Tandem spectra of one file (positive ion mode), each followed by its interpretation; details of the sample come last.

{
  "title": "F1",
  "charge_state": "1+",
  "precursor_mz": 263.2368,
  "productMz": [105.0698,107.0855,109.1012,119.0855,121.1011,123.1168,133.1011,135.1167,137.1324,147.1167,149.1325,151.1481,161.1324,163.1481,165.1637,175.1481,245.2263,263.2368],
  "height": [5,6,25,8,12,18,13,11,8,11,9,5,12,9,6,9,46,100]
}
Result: Tentative composition C18H31O+. Possibly formed in the source. Elutes at 451 s.

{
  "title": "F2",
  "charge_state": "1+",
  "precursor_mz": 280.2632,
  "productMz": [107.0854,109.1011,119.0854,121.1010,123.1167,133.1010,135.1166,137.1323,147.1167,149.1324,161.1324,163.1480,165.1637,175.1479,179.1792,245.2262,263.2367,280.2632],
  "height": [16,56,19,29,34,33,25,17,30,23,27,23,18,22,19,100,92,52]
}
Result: Main product ions: 263.2367 C18H31O+, 245.2262 C18H29+, 163.1480 C12H19+, 149.1324 C11H17+, 147.1167 C11H15+, 109.1011 C8H13+. Composition C18H34NO+; not identified further. Elutes at 452 s.

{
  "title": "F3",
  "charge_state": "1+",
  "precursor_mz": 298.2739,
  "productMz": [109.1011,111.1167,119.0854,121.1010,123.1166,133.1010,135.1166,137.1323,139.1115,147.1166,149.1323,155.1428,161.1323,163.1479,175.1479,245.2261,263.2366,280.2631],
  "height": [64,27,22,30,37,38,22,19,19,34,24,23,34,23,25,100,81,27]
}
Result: Fragment formulas: 263.2366 C18H31O+, 245.2261 C18H29+, 161.1323 C12H17+, 109.1011 C8H13+. Composition C18H36NO2+; not identified further. Elutes at 455 s.

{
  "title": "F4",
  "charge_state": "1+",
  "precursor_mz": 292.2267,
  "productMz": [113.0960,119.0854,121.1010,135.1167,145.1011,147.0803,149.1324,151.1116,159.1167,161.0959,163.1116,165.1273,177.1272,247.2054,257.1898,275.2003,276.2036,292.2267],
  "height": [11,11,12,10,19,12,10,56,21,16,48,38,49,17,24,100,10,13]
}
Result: Fragment formulas: 275.2003 C18H27O2+, 177.1272 C12H17O+, 163.1116 C11H15O+, 151.1116 C10H15O+. Composition C18H30NO2+; not identified further. Elutes at 456 s.

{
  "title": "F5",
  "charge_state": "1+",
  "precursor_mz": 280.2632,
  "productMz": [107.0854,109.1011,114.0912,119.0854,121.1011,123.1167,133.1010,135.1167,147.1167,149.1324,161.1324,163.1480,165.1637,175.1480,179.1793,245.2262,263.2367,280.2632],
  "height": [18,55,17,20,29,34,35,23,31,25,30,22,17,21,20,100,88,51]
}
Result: Composition C18H34NO+; not identified further. Elutes at 457 s.

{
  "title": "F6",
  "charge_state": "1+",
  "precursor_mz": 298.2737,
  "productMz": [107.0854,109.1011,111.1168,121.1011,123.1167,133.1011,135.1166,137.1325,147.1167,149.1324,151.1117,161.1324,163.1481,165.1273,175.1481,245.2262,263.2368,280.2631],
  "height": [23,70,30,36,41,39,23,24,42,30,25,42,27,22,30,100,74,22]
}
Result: Composition C18H36NO2+; not identified further. Likely class: Fatty Acyls. Elutes at 461 s.

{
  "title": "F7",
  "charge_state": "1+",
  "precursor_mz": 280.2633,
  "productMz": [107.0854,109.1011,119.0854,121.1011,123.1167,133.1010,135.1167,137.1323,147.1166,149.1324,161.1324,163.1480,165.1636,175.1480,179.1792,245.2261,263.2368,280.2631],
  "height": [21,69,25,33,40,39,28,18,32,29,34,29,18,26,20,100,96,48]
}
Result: Composition C18H34NO+; not identified further. Elutes at 463 s.

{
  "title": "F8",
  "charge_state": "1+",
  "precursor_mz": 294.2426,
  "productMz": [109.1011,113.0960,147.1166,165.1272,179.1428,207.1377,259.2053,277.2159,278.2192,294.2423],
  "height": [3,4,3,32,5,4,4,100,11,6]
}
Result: Peaks explained: 277.2159 C18H29O2+, 259.2053 C18H27O+, 207.1377 C13H19O2+, 179.1428 C12H19O+, 165.1272 C11H17O+, 113.0960 C7H13O+. Composition C18H32NO2+; not identified further. Elutes at 463 s.

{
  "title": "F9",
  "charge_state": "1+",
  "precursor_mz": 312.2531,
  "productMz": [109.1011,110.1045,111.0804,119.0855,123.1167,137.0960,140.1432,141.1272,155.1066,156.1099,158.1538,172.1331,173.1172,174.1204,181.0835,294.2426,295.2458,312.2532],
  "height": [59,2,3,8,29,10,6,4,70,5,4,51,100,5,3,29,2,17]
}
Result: Fragment formulas: 294.2426 C18H32NO2+, 173.1172 C9H17O3+, 172.1331 C9H18NO2+, 155.1066 C9H15O2+, 119.0855 C9H11+, 109.1011 C8H13+. Likely formula C18H33NO3 ([M+H]+, ion C18H34NO3+). Elutes at 466 s.

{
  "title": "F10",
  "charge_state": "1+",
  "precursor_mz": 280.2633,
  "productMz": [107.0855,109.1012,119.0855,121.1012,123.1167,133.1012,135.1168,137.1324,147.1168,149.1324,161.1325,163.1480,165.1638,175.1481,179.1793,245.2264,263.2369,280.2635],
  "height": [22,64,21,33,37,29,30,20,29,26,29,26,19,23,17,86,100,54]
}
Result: Fragment formulas: 263.2369 C18H31O+, 245.2264 C18H29+, 147.1168 C11H15+, 109.1012 C8H13+. Composition C18H34NO+; not identified further. Elutes at 468 s.

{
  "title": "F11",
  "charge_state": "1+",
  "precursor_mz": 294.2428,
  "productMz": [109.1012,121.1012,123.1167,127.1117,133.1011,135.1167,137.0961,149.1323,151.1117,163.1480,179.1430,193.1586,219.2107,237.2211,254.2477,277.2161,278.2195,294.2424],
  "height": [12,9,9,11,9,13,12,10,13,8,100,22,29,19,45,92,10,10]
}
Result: Fragment formulas: 277.2161 C18H29O2+, 237.2211 C16H29O+, 219.2107 C16H27+, 193.1586 C13H21O+, 179.1430 C12H19O+, 151.1117 C10H15O+. Composition C18H32NO2+; not identified further. Elutes at 469 s.

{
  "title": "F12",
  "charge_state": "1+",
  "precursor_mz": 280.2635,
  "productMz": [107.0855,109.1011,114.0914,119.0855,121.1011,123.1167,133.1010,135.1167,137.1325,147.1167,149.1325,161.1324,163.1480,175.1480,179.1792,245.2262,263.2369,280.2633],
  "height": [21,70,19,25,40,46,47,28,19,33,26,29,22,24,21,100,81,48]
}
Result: Composition C18H34NO+; not identified further. Elutes at 473 s.

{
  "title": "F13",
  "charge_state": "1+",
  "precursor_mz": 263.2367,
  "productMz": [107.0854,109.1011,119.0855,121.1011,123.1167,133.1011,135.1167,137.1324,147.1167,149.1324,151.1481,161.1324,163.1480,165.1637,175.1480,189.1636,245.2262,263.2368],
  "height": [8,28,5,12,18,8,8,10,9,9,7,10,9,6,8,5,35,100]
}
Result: Composition C18H31O+; not identified further. This ion alone may not settle the call. Elutes at 476 s.

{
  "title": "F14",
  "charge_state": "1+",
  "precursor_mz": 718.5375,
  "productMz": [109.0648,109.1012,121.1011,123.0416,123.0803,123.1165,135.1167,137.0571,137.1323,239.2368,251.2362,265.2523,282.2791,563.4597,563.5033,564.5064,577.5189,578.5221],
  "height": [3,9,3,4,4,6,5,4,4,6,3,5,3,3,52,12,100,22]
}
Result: Fragments: 577.5189 C37H69O4+, 563.5033 C36H67O4+, 239.2368 C16H31O+, 109.1012 C8H13+. phosphatidylethanolamine; PE 34:1; C39H76NO8P; [M+H]+. Only the total of carbons and double bonds is known. Elutes at 476 s.

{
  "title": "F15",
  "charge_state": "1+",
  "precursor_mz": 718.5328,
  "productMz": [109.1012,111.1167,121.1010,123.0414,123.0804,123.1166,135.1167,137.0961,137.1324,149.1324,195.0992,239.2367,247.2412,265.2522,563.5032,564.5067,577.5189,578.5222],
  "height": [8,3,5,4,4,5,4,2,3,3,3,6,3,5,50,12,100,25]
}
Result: Main product ions: 577.5189 C37H69O4+, 563.5032 C36H67O4+. Composition C39H77NO8P+; not identified further. Elutes at 478 s.

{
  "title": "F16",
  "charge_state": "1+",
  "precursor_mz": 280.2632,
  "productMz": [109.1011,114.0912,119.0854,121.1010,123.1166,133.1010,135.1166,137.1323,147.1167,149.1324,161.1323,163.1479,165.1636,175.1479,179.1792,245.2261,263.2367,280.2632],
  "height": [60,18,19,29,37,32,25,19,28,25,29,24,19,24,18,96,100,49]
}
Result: Composition C18H34NO+; not identified further. Elutes at 479 s.

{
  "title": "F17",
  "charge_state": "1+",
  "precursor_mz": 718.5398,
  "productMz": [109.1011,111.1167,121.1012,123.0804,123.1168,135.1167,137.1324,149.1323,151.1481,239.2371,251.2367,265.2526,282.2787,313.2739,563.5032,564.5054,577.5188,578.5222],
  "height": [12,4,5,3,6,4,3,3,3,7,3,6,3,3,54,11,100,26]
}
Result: Lipid: PE 34:1 (C39H76NO8P, [M+H]+). Elutes at 479 s.

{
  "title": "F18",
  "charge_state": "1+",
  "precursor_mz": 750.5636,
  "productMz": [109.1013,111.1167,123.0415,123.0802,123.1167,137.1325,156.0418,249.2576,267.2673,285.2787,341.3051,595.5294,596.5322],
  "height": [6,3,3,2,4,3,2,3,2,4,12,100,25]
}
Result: Peaks explained: 595.5294 C37H71O5+, 137.1325 C10H17+, 111.1167 C8H15+, 109.1013 C8H13+. Level 3: related to PC 30:0, with +C2H4O (+44.0262 Da). Ion C40H81NO9P+, neutral C40H80NO9P. The scaffold is a hypothesis. Elutes at 480 s.

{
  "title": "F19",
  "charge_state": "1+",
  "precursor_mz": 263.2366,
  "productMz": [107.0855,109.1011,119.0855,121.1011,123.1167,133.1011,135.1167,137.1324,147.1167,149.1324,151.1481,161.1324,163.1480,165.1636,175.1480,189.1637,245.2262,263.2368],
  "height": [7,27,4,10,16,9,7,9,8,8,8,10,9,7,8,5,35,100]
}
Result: Composition C18H31O+; not identified further. This ion alone may not settle the call. Elutes at 481 s.

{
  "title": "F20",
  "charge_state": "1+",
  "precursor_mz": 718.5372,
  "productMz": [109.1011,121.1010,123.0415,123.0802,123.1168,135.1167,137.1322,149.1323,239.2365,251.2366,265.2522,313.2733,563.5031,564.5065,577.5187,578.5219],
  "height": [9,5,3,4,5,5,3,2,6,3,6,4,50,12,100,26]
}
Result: PE 34:1, C39H76NO8P, [M+H]+; phosphatidylethanolamine by its class-specific fragments. Elutes at 484 s.

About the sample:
Sample origin: Streptomyces sp.
Acquired on: Q Exactive
Method: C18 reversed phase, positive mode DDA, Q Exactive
Extract: methanol
Medium: ISP-2 agar
Time: 14 days
Material: culture extract
Data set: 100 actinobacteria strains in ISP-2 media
